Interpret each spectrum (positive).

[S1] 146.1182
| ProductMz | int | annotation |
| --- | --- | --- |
| 67.0544 | 0.083 |  |
| 70.0653 | 0.048 | C4H8N+ loss of C3H8O2 |
| 84.0453 | 0.406 | C4H6NO+ loss of C3H10O |
| 84.0814 | 1.000 | C5H10N+ loss of C2H6O2 |
| 84.9590 | 0.062 |  |
| 85.0876 | 0.252 |  |
| 86.0969 | 0.144 | C5H12N+ loss of C2H4O2 |
| 87.0454 | 0.152 |  |
| 100.1132 | 0.310 | C6H14N+ loss of CH2O2 |
| 101.0197 | 0.067 |  |
| 102.0542 | 0.031 | C4H8NO2+ loss of C3H8 |
| 113.0276 | 0.045 |  |
| 115.0220 | 0.033 |  |
| 118.0674 | 0.032 |  |
| 130.0493 | 0.036 |  |
| 130.0907 | 0.049 |  |
| 146.1180 | 0.126 | C7H16NO2+ (precursor) |
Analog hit: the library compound | CC(O)CNC(C)C(=O)O | [M+H]+ | delta -1.9793 | +CH2 -O. Formula C7H15NO2, [M+H]+. The scaffold is a hypothesis. tR 0.3 min.

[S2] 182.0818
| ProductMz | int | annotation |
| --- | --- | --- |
| 77.0392 | 0.059 | C6H5+ phenyl |
| 84.0816 | 0.077 |  |
| 91.0549 | 1.000 | C7H7+ benzyl/tropylium |
| 92.0580 | 0.064 |  |
| 95.0497 | 0.431 | C6H7O+ loss of C3H5NO2 |
| 103.0539 | 0.031 | C8H7+ loss of CH5NO3 |
| 107.0498 | 0.180 | C7H7O+ hydroxybenzyl |
| 109.0653 | 0.037 | C7H9O+ loss of C2H3NO2 |
| 118.0652 | 0.074 | C8H8N+ loss of CH2O2 + H2O |
| 119.0496 | 0.576 | C8H7O+ loss of CH5NO2 |
| 120.0530 | 0.043 |  |
| 123.0448 | 0.449 | C7H7O2+ loss of C2H5NO |
| 136.0762 | 0.515 | C8H10NO+ tyrosine immonium |
| 137.0803 | 0.033 |  |
| 147.0441 | 0.066 | C9H7O2+ loss of H2O + NH3 |
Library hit: Tyrosine; C9H11NO3; [M+H]+; NC(Cc1ccc(O)cc1)C(=O)O. Compound class: Organic acids and derivatives / Carboxylic acids and derivatives. tR 0.4 min.

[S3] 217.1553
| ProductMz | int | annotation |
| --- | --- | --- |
| 70.0665 | 0.106 | C4H8N+ loss of C6H13NO3 |
| 72.0819 | 1.000 | C4H10N+ loss of C6H11NO3 |
| 73.0850 | 0.040 |  |
| 83.0622 | 0.034 |  |
| 84.0464 | 0.032 |  |
| 84.0814 | 0.246 | C5H10N+ loss of C5H11NO3 |
| 86.0973 | 0.095 | C5H12N+ loss of C5H9NO3 |
| 93.0697 | 0.034 |  |
| 103.0546 | 0.073 | C8H7+ loss of C2H14N2O3 |
| 110.0711 | 0.067 |  |
| 116.0722 | 0.051 | C5H10NO2+ loss of C5H11NO |
| 120.0808 | 0.128 | C8H10N+ loss of C2H11NO3 |
| 123.0829 | 0.041 |  |
| 125.0722 | 0.047 |  |
| 129.1048 | 0.050 |  |
| 130.0852 | 0.083 | C6H12NO2+ loss of C4H9NO |
| 158.0915 | 0.045 |  |
| 175.1207 | 0.063 |  |
| 202.0961 | 0.083 |  |
Likely formula C10H20N2O3 ([M+H]+, ion C10H21N2O3+). tR 0.5 min.

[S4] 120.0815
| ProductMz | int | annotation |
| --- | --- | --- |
| 65.0409 | 0.034 |  |
| 77.0394 | 0.302 | C6H5+ loss of C2H5N |
| 91.0555 | 0.414 | C7H7+ loss of CH3N |
| 92.0594 | 0.033 |  |
| 93.0573 | 0.030 |  |
| 93.0696 | 0.041 | C7H9+ loss of HCN |
| 95.0504 | 0.060 |  |
| 102.0507 | 0.063 |  |
| 103.0550 | 1.000 | C8H7+ loss of NH3 |
| 104.0577 | 0.035 |  |
| 105.0452 | 0.152 |  |
| 118.0657 | 0.150 |  |
| 120.0802 | 0.138 | C8H10N+ (precursor) |
Ion formula C8H10N+; adduct and structure open. tR 0.6 min.

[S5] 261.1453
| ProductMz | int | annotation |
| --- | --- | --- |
| 84.0450 | 1.000 | C4H6NO+ loss of C7H15NO4 |
| 84.0824 | 0.114 | C5H10N+ loss of C6H11NO5 |
| 85.0480 | 0.052 |  |
| 86.0970 | 0.755 | C5H12N+ loss of C6H9NO5 |
| 87.1013 | 0.060 |  |
| 91.0557 | 0.040 |  |
| 102.0554 | 0.286 | C4H8NO2+ loss of C7H13NO3 |
| 103.0561 | 0.037 |  |
| 110.0706 | 0.056 |  |
| 120.0817 | 0.149 | C8H10N+ loss of C3H11NO5 |
| 129.1016 | 0.035 |  |
| 130.0872 | 0.084 | C6H12NO2+ loss of C5H9NO3 |
| 132.1028 | 0.452 | C6H14NO2+ loss of C5H7NO3 |
| 133.1065 | 0.033 |  |
| 141.0661 | 0.041 | C6H9N2O2+ loss of C5H12O3 |
| 143.1174 | 0.055 | C7H15N2O+ loss of C4H6O4 |
| 152.1099 | 0.035 |  |
| 197.1290 | 0.305 | C10H17N2O2+ loss of CH2O2 + H2O |
| 198.1311 | 0.037 |  |
| 243.1357 | 0.053 | C11H19N2O4+ loss of H2O |
Likely formula C11H20N2O5 ([M+H]+, ion C11H21N2O5+). Likely class: Carboxylic acids and derivatives. tR 1.0 min.
Ranked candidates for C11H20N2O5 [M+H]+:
Glu-Leu, CC(C)CC(NC(=O)C(N)CCC(=O)O)C(=O)O (0.50)
glutamylisoleucine, CCC(C)C(NC(=O)C(N)CCC(=O)O)C(=O)O (0.04)
something else (0.46)

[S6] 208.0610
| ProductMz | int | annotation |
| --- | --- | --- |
| 72.0819 | 0.030 |  |
| 84.0816 | 0.054 |  |
| 86.0972 | 0.033 |  |
| 107.0509 | 0.044 | C7H7O+ loss of C3H3NO3 |
| 110.0710 | 0.038 |  |
| 116.0495 | 0.086 | C8H6N+ loss of C2H4O4 |
| 120.0820 | 0.037 |  |
| 134.0609 | 0.042 | C8H8NO+ loss of C2H2O3 |
| 144.0449 | 0.545 | C9H6NO+ loss of CH2O2 + H2O |
| 145.0492 | 0.049 |  |
| 148.0404 | 0.128 | C8H6NO2+ loss of C2H4O2 |
| 162.0553 | 1.000 | C9H8NO2+ loss of CH2O2 |
| 163.0586 | 0.036 |  |
Likely formula C10H9NO4 ([M+H]+, ion C10H10NO4+). Likely class: Indoles and derivatives. tR 1.1 min.
Ranked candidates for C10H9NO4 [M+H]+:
2-(7-hydroxy-2-oxo-1,3-dihydroindol-3-yl)acetic acid, O=C(O)CC1C(=O)Nc2c(O)cccc21 (0.14)
2-(6-hydroxy-2-oxo-1,3-dihydroindol-3-yl)acetic acid, O=C(O)CC1C(=O)Nc2cc(O)ccc21 (0.05)
2-(5-hydroxy-2-oxo-1,3-dihydroindol-3-yl)acetic acid, O=C(O)CC1C(=O)Nc2ccc(O)cc21 (in silico) (0.03)
something else (0.78)

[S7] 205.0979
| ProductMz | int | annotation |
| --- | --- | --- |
| 91.0549 | 0.101 | C7H7+ loss of C4H6N2O2 |
| 115.0544 | 0.189 | C9H7+ loss of C2H6N2O2 |
| 117.0589 | 0.137 |  |
| 118.0657 | 1.000 | C8H8N+ loss of C3H5NO2 |
| 119.0695 | 0.067 |  |
| 130.0659 | 0.179 | C9H8N+ indolylmethyl (quinolinium) |
| 132.0812 | 0.269 | C9H10N+ loss of C2H3NO2 |
| 142.0656 | 0.207 | C10H8N+ loss of CH5NO2 |
| 143.0731 | 0.359 |  |
| 144.0810 | 0.340 | C10H10N+ loss of CH3NO2 |
| 145.0856 | 0.033 |  |
| 146.0606 | 0.831 | C9H8NO+ loss of C2H5NO |
| 147.0635 | 0.073 |  |
| 159.0922 | 0.115 | C10H11N2+ tryptophan immonium |
| 170.0606 | 0.186 | C11H8NO+ loss of H2O + NH3 |
| 188.0710 | 0.126 | C11H10NO2+ loss of NH3 |
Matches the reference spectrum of Tryptophan. Formula C11H12N2O2, ion [M+H]+, structure NC(Cc1c[nH]c2ccccc12)C(=O)O. (Organoheterocyclic compounds > Indoles and derivatives). tR 1.3 min.

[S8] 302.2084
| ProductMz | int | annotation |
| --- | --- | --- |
| 72.0815 | 0.153 | C4H10N+ |
| 84.0443 | 0.073 | C4H6NO+ |
| 84.0821 | 0.174 | C5H10N+ |
| 86.0974 | 0.660 | C5H12N+ |
| 87.0575 | 0.075 |  |
| 88.0401 | 0.068 | C3H6NO2+ |
| 110.0714 | 0.061 | C5H8N3+ loss of C9H20O4 |
| 113.0611 | 0.055 | C6H9O2+ loss of C8H19N3O2 |
| 114.0921 | 0.266 | C6H12NO+ loss of C8H16N2O3 |
| 120.0832 | 0.113 |  |
| 126.0908 | 0.106 | C7H12NO+ loss of C7H16N2O3 |
| 127.0494 | 0.071 | C5H7N2O2+ loss of C9H21NO2 |
| 129.1019 | 0.170 | C6H13N2O+ loss of C8H15NO3 |
| 130.0847 | 0.085 |  |
| 132.0813 | 0.063 | C9H10N+ loss of C5H18N2O4 |
| 132.1027 | 0.064 | C6H14NO2+ loss of C8H14N2O2 |
| 136.0759 | 0.146 | C8H10NO+ loss of C6H18N2O3 |
| 141.0984 | 0.085 |  |
| 143.1191 | 0.083 | C7H15N2O+ loss of C7H13NO3 |
| 145.0620 | 0.096 | C5H9N2O3+ loss of C9H19NO |
| 148.1181 | 0.062 |  |
| 159.1136 | 1.000 | C7H15N2O2+ loss of C7H13NO2 |
| 185.1649 | 0.172 | C10H21N2O+ loss of C4H7NO3 |
| 187.1115 | 0.109 | C13H15O+ loss of CH13N3O3 |
| 188.1151 | 0.057 |  |
| 195.1125 | 0.083 |  |
| 213.0541 | 0.055 |  |
| 213.1234 | 0.076 | C10H17N2O3+ loss of C4H11NO |
Likely formula C14H27N3O4 ([M+H]+, ion C14H28N3O4+). tR 1.4 min.

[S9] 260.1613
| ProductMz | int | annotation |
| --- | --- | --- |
| 70.0662 | 0.049 | C4H8N+ loss of C7H14N2O4 |
| 81.0714 | 0.065 | C6H9+ loss of C5H13N3O4 |
| 84.0453 | 0.136 | C4H6NO+ loss of C7H16N2O3 |
| 84.0801 | 0.081 | C5H10N+ loss of C6H12N2O4 |
| 86.0976 | 0.606 | C5H12N+ loss of C6H10N2O4 |
| 91.0561 | 0.043 | C7H7+ loss of C4H15N3O4 |
| 97.0658 | 0.051 | C6H9O+ loss of C5H13N3O3 |
| 101.0712 | 0.075 | C4H9N2O+ loss of C7H13NO3 |
| 109.0670 | 0.061 | C7H9O+ loss of C4H13N3O3 |
| 110.0712 | 0.112 | C5H8N3+ loss of C6H14O4 |
| 116.0680 | 0.047 |  |
| 120.0821 | 0.081 | C8H10N+ loss of C3H12N2O4 |
| 121.1000 | 0.057 | C9H13+ loss of C2H9N3O4 |
| 129.0680 | 0.107 | C5H9N2O2+ loss of C6H13NO2 |
| 130.0475 | 0.056 |  |
| 130.0884 | 0.057 | C6H12NO2+ loss of C5H10N2O2 |
| 131.0849 | 0.053 | C10H11+ loss of CH11N3O4 |
| 132.1024 | 1.000 | C6H14NO2+ loss of C5H8N2O2 |
| 133.1051 | 0.083 |  |
| 138.0860 | 0.044 | C3H12N3O3+ loss of C8H10O |
| 143.1176 | 0.324 | C7H15N2O+ loss of C4H7NO3 |
| 149.0102 | 0.044 |  |
| 159.0925 | 0.066 | C10H11N2+ loss of CH11NO4 |
| 161.0505 | 0.046 |  |
| 169.0843 | 0.046 |  |
| 171.1123 | 0.064 | C8H15N2O2+ loss of C3H7NO2 |
| 175.1150 | 0.052 |  |
| 189.1236 | 0.228 | C8H17N2O3+ loss of C3H5NO |
Likely formula C11H21N3O4 ([M+H]+, ion C11H22N3O4+). tR 1.5 min.
Ranked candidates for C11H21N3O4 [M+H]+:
Ala-Gly-Ile, CCC(C)C(NC(=O)CNC(=O)C(C)N)C(=O)O (0.11)
Ala-Gly-Leu, CC(C)CC(NC(=O)CNC(=O)C(C)N)C(=O)O (0.03)
something else (0.86)

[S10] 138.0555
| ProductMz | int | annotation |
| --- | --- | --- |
| 78.0352 | 0.440 | C5H4N+ loss of C2H4O2 |
| 79.0414 | 0.426 |  |
| 80.0511 | 0.097 | C5H6N+ loss of C2H2O2 |
| 94.0286 | 0.058 |  |
| 96.0446 | 0.196 | C5H6NO+ loss of C2H2O |
| 108.0452 | 0.096 | C6H6NO+ loss of CH2O |
| 109.0549 | 0.062 |  |
| 111.0302 | 0.096 |  |
| 116.9652 | 0.054 |  |
| 124.0405 | 0.166 | C6H6NO2+ loss of CH2 |
| 138.0556 | 1.000 | C7H8NO2+ (precursor) |
Tentative: Methyl nicotinate (C7H7NO2, [M+H]+), COC(=O)c1cccnc1, or a close isomer. Belongs to Organoheterocyclic compounds > Pyridines and derivatives. tR 1.7 min.

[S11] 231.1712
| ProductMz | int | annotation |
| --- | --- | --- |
| 70.0659 | 0.112 | C4H8N+ loss of C7H15NO3 |
| 72.0818 | 1.000 | C4H10N+ loss of C7H13NO3 |
| 73.0829 | 0.047 |  |
| 86.0974 | 0.213 | C5H12N+ loss of C6H11NO3 |
| 109.0666 | 0.033 |  |
| 116.0718 | 0.281 | C5H10NO2+ loss of C6H13NO |
| 132.1028 | 0.086 | C6H14NO2+ loss of C5H9NO |
Likely formula C11H22N2O3 ([M+H]+, ion C11H23N2O3+). Likely class: Carboxylic acids and derivatives. tR 1.8 min.

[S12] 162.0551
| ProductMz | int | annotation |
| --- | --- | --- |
| 89.0395 | 0.203 | C7H5+ loss of C2H3NO2 |
| 115.0567 | 0.065 |  |
| 116.0511 | 0.248 | C8H6N+ loss of CH2O2 |
| 122.0595 | 0.041 |  |
| 144.0450 | 1.000 | C9H6NO+ loss of H2O |
| 144.0812 | 0.171 |  |
| 145.0484 | 0.079 |  |
| 162.0555 | 0.469 | C9H8NO2+ (precursor) |
Likely formula C9H7NO2 ([M+H]+, ion C9H8NO2+). tR 1.8 min.
Ranked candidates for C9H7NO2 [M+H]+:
2,4-Quinolinediol, Oc1cc(O)c2ccccc2n1 (0.14)
2,8-Quinolinediol, O=c1ccc2cccc(O)c2[nH]1 (0.06)
quinoline-2,6-diol, Oc1ccc2nc(O)ccc2c1 (0.04)
7-hydroxy-1H-quinolin-2-one, O=c1ccc2ccc(O)cc2[nH]1 (0.04)
something else (0.72)

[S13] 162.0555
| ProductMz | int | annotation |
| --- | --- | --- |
| 89.0393 | 0.382 | C7H5+ loss of C2H3NO2 |
| 90.0408 | 0.039 |  |
| 91.0554 | 0.034 |  |
| 106.0655 | 0.056 | C7H8N+ loss of C2O2 |
| 107.0498 | 0.107 | C7H7O+ loss of C2HNO |
| 116.0500 | 1.000 | C8H6N+ loss of CH2O2 |
| 117.0546 | 0.098 |  |
| 133.0527 | 0.055 |  |
| 134.0606 | 0.212 | C8H8NO+ loss of CO |
| 144.0453 | 0.547 | C9H6NO+ loss of H2O |
| 145.0481 | 0.042 |  |
| 162.0558 | 0.327 | C9H8NO2+ (precursor) |
Ion formula C9H8NO2+; adduct and structure open. Likely class: Quinolines and derivatives. tR 2.4 min.

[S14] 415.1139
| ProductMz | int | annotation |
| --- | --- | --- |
| 162.0556 | 1.000 | C9H8NO2+ |
| 163.0586 | 0.113 |  |
| 190.0504 | 0.194 | C10H8NO3+ |
| 208.0611 | 0.249 | C10H10NO4+ |
Ion formula C20H19N2O8+; adduct and structure open. tR 2.4 min.
Ranked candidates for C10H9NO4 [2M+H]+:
2-(6-hydroxy-2-oxo-1,3-dihydroindol-3-yl)acetic acid, O=C(O)CC1C(=O)Nc2cc(O)ccc21 (0.29)
2-(5-hydroxy-2-oxo-1,3-dihydroindol-3-yl)acetic acid, O=C(O)CC1C(=O)Nc2ccc(O)cc21 (in silico) (0.07)
2-(7-hydroxy-2-oxo-1,3-dihydroindol-3-yl)acetic acid, O=C(O)CC1C(=O)Nc2c(O)cccc21 (0.03)
8-hydroxy-2-oxo-3,4-dihydro-1H-quinoline-4-carboxylic acid, O=C1CC(C(=O)O)c2cccc(O)c2N1 (0.03)
something else (0.58)

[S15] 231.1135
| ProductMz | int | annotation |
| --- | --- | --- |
| 70.0651 | 0.036 |  |
| 74.0246 | 0.032 | C2H4NO2+ loss of C11H11N |
| 84.0814 | 0.101 |  |
| 86.0984 | 0.068 |  |
| 93.0448 | 0.035 |  |
| 103.0542 | 0.050 |  |
| 110.0715 | 0.117 |  |
| 116.0720 | 0.055 |  |
| 118.0649 | 0.079 | C8H8N+ loss of C5H7NO2 |
| 120.0826 | 0.117 |  |
| 130.0668 | 0.160 | C9H8N+ loss of C4H7NO2 |
| 130.0907 | 0.035 |  |
| 131.0701 | 0.044 |  |
| 143.0739 | 0.501 |  |
| 144.0798 | 0.123 |  |
| 146.0611 | 0.114 | C9H8NO+ loss of C4H7NO |
| 147.1111 | 0.037 |  |
| 154.0661 | 0.092 | C11H8N+ loss of C2H7NO2 |
| 156.0810 | 0.117 | C11H10N+ loss of C2H5NO2 |
| 157.0869 | 0.129 |  |
| 158.0970 | 1.000 | C11H12N+ loss of C2H3NO2 |
| 159.0999 | 0.097 |  |
| 167.0859 | 0.041 |  |
| 168.0813 | 0.238 | C12H10N+ loss of CH5NO2 |
| 169.0838 | 0.084 |  |
| 173.1296 | 0.032 |  |
| 188.0723 | 0.083 | C11H10NO2+ loss of C2H5N |
| 214.0881 | 0.068 | C13H12NO2+ loss of NH3 |
Tentative: Tetrahydroharman-3-carboxylic acid (C13H14N2O2, [M+H]+), N1C(C(=O)O)Cc2c([nH]c3ccccc23)C1C, or a close isomer. tR 2.5 min.

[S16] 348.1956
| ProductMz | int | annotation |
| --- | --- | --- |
| 70.0648 | 0.136 | C4H8N+ |
| 72.0814 | 0.668 | C4H10N+ |
| 84.0819 | 0.109 | C5H10N+ |
| 86.0972 | 0.652 | C5H12N+ |
| 104.0538 | 0.110 | C4H10NS+ |
| 110.0722 | 0.417 | C5H8N3+ |
| 120.0807 | 0.280 | C8H10N+ |
| 129.1024 | 0.232 | C6H13N2O+ |
| 130.0858 | 0.115 | C6H12NO2+ |
| 133.0326 | 0.105 | C5H9O2S+ |
| 136.0770 | 0.229 | C8H10NO+ |
| 141.1027 | 0.130 | C7H13N2O+ |
| 147.1136 | 0.135 | C6H15N2O2+ |
| 150.0588 | 0.341 | C5H12NO2S+ loss of C10H18N2O2 |
| 155.1195 | 0.184 | C8H15N2O+ loss of C7H15NO3S |
| 158.0953 | 0.129 | C11H12N+ loss of C4H18N2O4S |
| 159.0901 | 0.274 |  |
| 166.0639 | 0.107 |  |
| 171.1497 | 1.000 | C9H19N2O+ loss of C6H11NO3S |
| 172.1545 | 0.156 |  |
| 173.1289 | 0.109 | C8H17N2O2+ loss of C7H13NO2S |
| 175.1195 | 0.184 |  |
| 185.1057 | 0.117 |  |
| 187.0842 | 0.112 |  |
| 199.1432 | 0.128 | C10H19N2O2+ loss of C5H11NO2S |
| 199.1799 | 0.163 | C11H23N2O+ loss of C4H7NO3S |
| 204.1348 | 0.100 | C8H18N3O3+ loss of C7H12OS |
| 249.1275 | 0.130 | C10H21N2O3S+ loss of C5H9NO |
Likely formula C15H29N3O4S ([M+H]+, ion C15H30N3O4S+). tR 2.6 min.
Ranked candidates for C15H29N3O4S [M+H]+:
Val-Val-Met, CSCCC(NC(=O)C(NC(=O)C(N)C(C)C)C(C)C)C(=O)O (0.47)
something else (0.53)

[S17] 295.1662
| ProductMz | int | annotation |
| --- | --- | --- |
| 86.0969 | 0.035 | C5H12N+ |
| 91.0551 | 0.168 | C7H7+ |
| 119.0496 | 0.206 | C8H7O+ loss of C7H16N2O3 |
| 136.0762 | 1.000 | C8H10NO+ loss of C7H13NO3 |
| 137.0793 | 0.088 |  |
H-Tyr-Leu-OH, C15H22N2O4, [M+H]+, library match (level 2). SMILES CC(C)CC(NC(=O)C(N)Cc1ccc(O)cc1)C(=O)O The isomer H-Tyr-Ile-OH (CCC(C)C(NC(=O)C(N)Cc1ccc(O)cc1)C(=O)O) fits about as well. tR 2.7 min.

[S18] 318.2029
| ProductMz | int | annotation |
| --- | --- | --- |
| 72.0815 | 0.413 | C4H10N+ |
| 84.0451 | 0.050 | C4H6NO+ |
| 84.0819 | 0.073 | C5H10N+ |
| 86.0973 | 0.530 | C5H12N+ |
| 110.0705 | 0.098 | C5H8N3+ |
| 114.0913 | 0.150 | C6H12NO+ |
| 120.0810 | 0.222 | C8H10N+ loss of C6H18N2O5 |
| 128.1073 | 0.126 | C7H14NO+ loss of C7H14N2O4 |
| 129.1024 | 0.114 | C6H13N2O+ loss of C8H15NO4 |
| 132.1014 | 0.052 | C6H14NO2+ loss of C8H14N2O3 |
| 136.0766 | 0.097 | C8H10NO+ loss of C6H18N2O4 |
| 147.1140 | 0.052 | C6H15N2O2+ loss of C8H13NO3 |
| 151.0612 | 0.049 | C5H11O5+ loss of C9H17N3 |
| 151.1217 | 0.105 | C9H15N2+ loss of C5H13NO5 |
| 159.1132 | 1.000 | C7H15N2O2+ loss of C7H13NO3 |
| 160.1170 | 0.079 |  |
| 171.1495 | 0.222 | C9H19N2O+ loss of C5H9NO4 |
| 173.1289 | 0.743 | C8H17N2O2+ loss of C6H11NO3 |
| 175.1202 | 0.061 |  |
| 187.1079 | 0.085 | C8H15N2O3+ loss of C6H13NO2 |
| 231.0782 | 0.165 |  |
| 233.1378 | 0.074 | C11H21O5+ loss of C3H7N3 |
| 259.1194 | 0.197 |  |
| 277.1291 | 0.477 |  |
| 278.1311 | 0.091 |  |
| 278.2239 | 0.109 |  |
| 284.1143 | 0.129 |  |
| 302.1240 | 0.115 |  |
Likely formula C14H27N3O5 ([M+H]+, ion C14H28N3O5+). Likely class: Carboxylic acids and derivatives. tR 2.7 min.
Ranked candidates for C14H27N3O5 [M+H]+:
Ser-Val-Leu, CC(C)CC(NC(=O)C(NC(=O)C(N)CO)C(C)C)C(=O)O (0.08)
Ser-Val-Ile, CCC(C)C(NC(=O)C(NC(=O)C(N)CO)C(C)C)C(=O)O (0.05)
Ser-Leu-Val, CC(C)CC(NC(=O)C(N)CO)C(=O)NC(C(=O)O)C(C)C (0.03)
something else (0.84)

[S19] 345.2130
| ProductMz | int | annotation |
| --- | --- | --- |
| 72.0812 | 0.244 | C4H10N+ |
| 84.0453 | 0.096 | C4H6NO+ |
| 84.0810 | 0.405 | C5H10N+ |
| 86.0968 | 0.493 | C5H12N+ |
| 98.0238 | 0.100 | C4H4NO2+ |
| 110.0232 | 0.125 | C5H4NO2+ |
| 110.0714 | 0.431 | C5H8N3+ |
| 115.0506 | 0.118 | C4H7N2O2+ |
| 120.0805 | 0.255 | C8H10N+ |
| 124.0768 | 0.120 | C7H10NO+ |
| 127.0873 | 0.505 | C6H11N2O+ |
| 129.1032 | 0.380 | C6H13N2O+ |
| 130.0872 | 0.442 | C6H12NO2+ |
| 132.1029 | 0.115 | C6H14NO2+ |
| 136.0766 | 0.247 | C8H10NO+ |
| 141.1032 | 0.808 | C7H13N2O+ |
| 142.1062 | 0.120 |  |
| 147.1134 | 0.333 | C6H15N2O2+ loss of C9H14N2O3 |
| 152.0722 | 0.304 | C8H10NO2+ loss of C7H19N3O3 |
| 156.1011 | 0.112 |  |
| 169.0975 | 0.589 | C8H13N2O2+ loss of C7H16N2O3 |
| 183.1106 | 0.131 | C4H15N4O4+ loss of C11H14O |
| 186.1240 | 1.000 | C8H16N3O2+ loss of C7H13NO3 |
| 201.1241 | 0.113 | C9H17N2O3+ loss of C6H12N2O2 |
| 245.1134 | 0.096 | C10H17N2O5+ loss of C5H12N2 |
| 251.1395 | 0.101 | C13H19N2O3+ loss of C2H10N2O2 |
| 262.1395 | 0.318 | C10H20N3O5+ loss of C5H9N |
| 329.1086 | 0.094 |  |
Likely formula C15H28N4O5 ([M+H]+, ion C15H29N4O5+). tR 2.7 min.
Ranked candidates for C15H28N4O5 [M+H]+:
Asn-Val-Leu, CC(C)CC(NC(=O)C(NC(=O)C(N)CC(N)=O)C(C)C)C(=O)O (0.19)
Asn-Val-Ile, CCC(C)C(NC(=O)C(NC(=O)C(N)CC(N)=O)C(C)C)C(=O)O (0.05)
something else (0.76)

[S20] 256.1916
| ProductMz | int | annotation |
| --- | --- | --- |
| 70.0664 | 0.027 |  |
| 84.0820 | 0.044 | C5H10N+ loss of C9H16O3 |
| 86.0982 | 0.036 | C5H12N+ loss of C9H14O3 |
| 93.0696 | 0.038 | C7H9+ loss of C7H17NO3 |
| 96.0816 | 0.048 | C6H10N+ loss of C8H16O3 |
| 105.0616 | 0.029 |  |
| 107.0737 | 0.035 |  |
| 107.0866 | 0.030 |  |
| 108.0812 | 0.035 |  |
| 110.0710 | 0.153 |  |
| 120.0813 | 0.138 | C8H10N+ loss of C6H16O3 |
| 121.1025 | 0.033 |  |
| 122.0972 | 0.031 |  |
| 124.1139 | 0.031 |  |
| 129.1005 | 0.026 |  |
| 130.0689 | 0.028 |  |
| 132.0463 | 0.039 |  |
| 137.0965 | 0.036 | C9H13O+ loss of C5H13NO2 |
| 192.1790 | 0.034 |  |
| 220.1705 | 0.497 | C14H22NO+ loss of 2 H2O |
| 221.1727 | 0.093 |  |
| 238.1813 | 0.878 | C14H24NO2+ loss of H2O |
| 239.1867 | 0.093 |  |
| 256.1909 | 1.000 | C14H26NO3+ (precursor) |
Likely formula C14H25NO3 ([M+H]+, ion C14H26NO3+). tR 2.8 min.

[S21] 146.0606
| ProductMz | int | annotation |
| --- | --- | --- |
| 77.0396 | 0.043 | C6H5+ loss of C3H3NO |
| 91.0548 | 0.172 | C7H7+ loss of C2HNO |
| 101.0394 | 0.060 | C8H5+ loss of CH3NO |
| 117.0580 | 0.086 |  |
| 118.0647 | 0.043 | C8H8N+ loss of CO |
| 128.0499 | 1.000 | C9H6N+ loss of H2O |
| 129.0497 | 0.204 |  |
| 146.0604 | 0.226 | C9H8NO+ (precursor) |
Ion formula C9H8NO+; adduct and structure open. Likely class: Isoquinolines and derivatives. tR 2.9 min.

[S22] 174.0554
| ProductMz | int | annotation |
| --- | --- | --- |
| 91.0549 | 0.076 | C7H7+ loss of C3HNO2 |
| 101.0386 | 0.041 | C8H5+ loss of C2H3NO2 |
| 104.0500 | 0.075 | C7H6N+ loss of C3H2O2 |
| 117.0586 | 0.042 |  |
| 118.0665 | 0.071 | C8H8N+ loss of C2O2 |
| 128.0501 | 1.000 | C9H6N+ loss of CH2O2 |
| 129.0518 | 0.100 |  |
| 132.0451 | 0.279 | C8H6NO+ loss of C2H2O |
| 146.0607 | 0.607 | C9H8NO+ loss of CO |
| 147.0626 | 0.051 |  |
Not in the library, but it fragments like (2-oxo-2,3-dihydro-1H-indol-3-yl)acetic acid (O=C(O)CC1C(=O)Nc2ccccc21) offset by -18.0106 = -H2O. Ion formula C10H8NO2+. Suggests water lost: an anhydro form, or an in-source dehydration ion of the same compound. tR 2.9 min.

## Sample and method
Sample origin: Mus musculus
Instrument: maXis
Study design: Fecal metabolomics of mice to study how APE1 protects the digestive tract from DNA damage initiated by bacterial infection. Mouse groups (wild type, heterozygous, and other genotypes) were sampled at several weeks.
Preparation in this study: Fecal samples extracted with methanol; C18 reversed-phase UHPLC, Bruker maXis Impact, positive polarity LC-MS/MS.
Material: feces
Method: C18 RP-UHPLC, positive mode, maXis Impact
Extract: methanol
Dataset: SEED Mouse Fecal
Keywords: mouse, fecal, SEED
MassIVE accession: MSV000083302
